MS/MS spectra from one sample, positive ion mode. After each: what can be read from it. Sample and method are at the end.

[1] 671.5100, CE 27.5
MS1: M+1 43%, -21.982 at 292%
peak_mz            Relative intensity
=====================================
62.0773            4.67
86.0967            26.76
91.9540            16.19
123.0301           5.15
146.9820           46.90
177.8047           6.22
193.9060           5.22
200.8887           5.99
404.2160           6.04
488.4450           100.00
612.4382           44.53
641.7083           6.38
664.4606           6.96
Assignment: Ion C35H73N2NaO6P+, likely [M+Na]+ of C35H73N2O6P; structure open. Retention time: 6.2 min.
Peak assignments: 86.0967 C5H12N+; 146.9820 C2H5NaO4P+; 404.2160 C17H36NNaO6P+; 612.4382 C32H64NNaO6P+ (C3H9N lost)

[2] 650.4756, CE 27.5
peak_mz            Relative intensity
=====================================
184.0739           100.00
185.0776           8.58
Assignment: [M+H]+ of PC 26:0, C34H68NO8P. Retention time: 6.2 min.
Peak assignments: 184.0739 C5H15NO4P+

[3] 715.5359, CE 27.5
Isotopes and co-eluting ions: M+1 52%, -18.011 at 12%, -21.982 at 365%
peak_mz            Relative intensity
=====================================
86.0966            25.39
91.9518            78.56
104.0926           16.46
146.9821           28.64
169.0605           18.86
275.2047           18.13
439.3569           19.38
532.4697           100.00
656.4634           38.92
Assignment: Ion C37H77N2NaO7P+, likely [M+Na]+ of C37H77N2O7P; structure open. Likely class: Sphingolipids. Retention time: 6.3 min.
Peak assignments: 86.0966 C5H12N+; 146.9821 C2H5NaO4P+; 169.0605 C7H9N2O3+; 656.4634 C34H68NNaO7P+ (C3H9N lost)

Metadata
Sample origin: Mus musculus
Mass spectrometer: Thermo Q Exactive Orbitrap
Medium: linoleic acid-enriched diet
Treatment: dimethyl fumarate
Material: blood plasma
This injection: diet: LA; sample source: Plasma; chromatography: Reversed phase; Thermo Acclaim C30 (150 x 2.1mm,3um)
Data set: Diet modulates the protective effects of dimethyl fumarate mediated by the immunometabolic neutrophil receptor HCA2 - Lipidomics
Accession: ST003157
